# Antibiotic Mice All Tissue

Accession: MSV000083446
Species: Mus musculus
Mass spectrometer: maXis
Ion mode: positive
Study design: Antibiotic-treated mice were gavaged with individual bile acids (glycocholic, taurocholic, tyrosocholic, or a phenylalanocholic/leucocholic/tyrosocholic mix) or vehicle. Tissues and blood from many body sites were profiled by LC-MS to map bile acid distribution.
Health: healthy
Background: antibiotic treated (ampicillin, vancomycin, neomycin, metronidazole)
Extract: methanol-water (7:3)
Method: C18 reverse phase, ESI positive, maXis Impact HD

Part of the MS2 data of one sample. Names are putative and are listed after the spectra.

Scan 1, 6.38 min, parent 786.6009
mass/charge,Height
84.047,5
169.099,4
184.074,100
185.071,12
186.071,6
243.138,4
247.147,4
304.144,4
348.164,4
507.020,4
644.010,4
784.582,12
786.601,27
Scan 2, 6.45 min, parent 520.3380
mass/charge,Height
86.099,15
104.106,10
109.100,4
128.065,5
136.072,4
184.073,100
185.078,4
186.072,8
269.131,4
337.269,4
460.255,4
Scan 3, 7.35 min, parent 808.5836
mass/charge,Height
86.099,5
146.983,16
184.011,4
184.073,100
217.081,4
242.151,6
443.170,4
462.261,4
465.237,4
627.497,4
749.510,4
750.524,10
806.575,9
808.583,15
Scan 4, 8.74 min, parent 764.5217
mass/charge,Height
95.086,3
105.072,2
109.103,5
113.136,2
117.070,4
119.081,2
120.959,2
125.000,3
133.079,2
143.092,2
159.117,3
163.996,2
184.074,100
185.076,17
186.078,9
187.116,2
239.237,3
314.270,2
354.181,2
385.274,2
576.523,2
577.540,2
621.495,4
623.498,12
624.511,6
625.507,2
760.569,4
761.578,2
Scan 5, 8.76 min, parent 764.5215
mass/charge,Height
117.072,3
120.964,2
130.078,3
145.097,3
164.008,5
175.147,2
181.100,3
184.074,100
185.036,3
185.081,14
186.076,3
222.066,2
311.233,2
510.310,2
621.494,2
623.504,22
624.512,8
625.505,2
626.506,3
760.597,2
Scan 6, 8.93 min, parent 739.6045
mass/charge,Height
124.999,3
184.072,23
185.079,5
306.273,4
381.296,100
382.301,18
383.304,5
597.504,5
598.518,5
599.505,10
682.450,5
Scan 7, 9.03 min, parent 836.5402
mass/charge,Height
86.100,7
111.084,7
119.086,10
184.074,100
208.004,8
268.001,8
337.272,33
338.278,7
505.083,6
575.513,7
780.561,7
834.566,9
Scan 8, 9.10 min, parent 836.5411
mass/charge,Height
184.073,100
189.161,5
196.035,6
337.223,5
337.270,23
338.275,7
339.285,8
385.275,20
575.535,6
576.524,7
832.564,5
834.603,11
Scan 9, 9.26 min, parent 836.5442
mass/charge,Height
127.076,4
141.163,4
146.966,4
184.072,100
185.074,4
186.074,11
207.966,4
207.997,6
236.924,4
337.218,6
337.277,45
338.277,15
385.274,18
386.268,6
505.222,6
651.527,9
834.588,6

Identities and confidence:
1 (786.6009): phosphatidylcholine; PC 36:2; C44H84NO8P; [M+H]+.
Fragment ions: 786.601 C44H85NO8P+ (precursor) | 247.147 C19H19+ | 243.138 C16H19O2+ | 184.074 C5H15NO4P+ | 169.099 C6H18O3P+
2 (520.3380): Lipid: LPC 18:2 (C26H50NO7P, [M+H]+).
Fragment ions: 184.073 C5H15NO4P+ | 109.100 C8H13+ | 104.106 C5H14NO+
3 (808.5836): Likely formula C46H82NO8P ([M+H]+, ion C46H83NO8P+). Class: Glycerophospholipids.
Fragment ions: 808.583 C46H83NO8P+ (precursor) | 749.510 C43H74O8P+ (loss of C3H9N) | 465.237 C25H38O6P+ | 242.151 C9H25NO4P+ | 184.073 C5H15NO4P+ | 146.983 C4H4O4P+
4 (764.5217): Ion formula C43H75NO8P+; adduct and structure open. Class: Glycerophospholipids.
Fragment ions: 624.511 C37H71NO4P+ | 184.074 C5H15NO4P+
5 (764.5215): Ion formula C43H75NO8P+; adduct and structure open. Class: Glycerophospholipids.
Fragment ions: 624.512 C37H71NO4P+ | 623.504 C41H67O4+ | 185.081 C9H13O4+
6 (739.6045): Ion formula C42H84NaO8+; adduct and structure open. (p = 0.96).
Fragment ions: 381.296 C21H42NaO4+ | 185.079 C7H14NaO4+ | 184.072 C9H12O4+•
7 (836.5402): [M+H]+ of PS 40:6, C46H78NO10P.
Fragment ions: 575.513 C34H72O4P+ | 337.272 C21H37O3+ | 268.001 C10H7NO6P+ | 184.074 C5H15NO4P+ | 119.086 C9H11+
8 (836.5411): [M+H]+ of PS 40:6, C46H78NO10P. (p = 0.94).
Fragment ions: 337.223 C16H33O7+ | 184.073 C5H15NO4P+
9 (836.5442): [M+H]+ of PS 40:6, C46H78NO10P.
Fragment ions: 385.274 C25H37O3+ | 337.277 C24H35N+• | 184.072 C5H15NO4P+ | 141.163 C10H21+ | 127.076 C7H11O2+
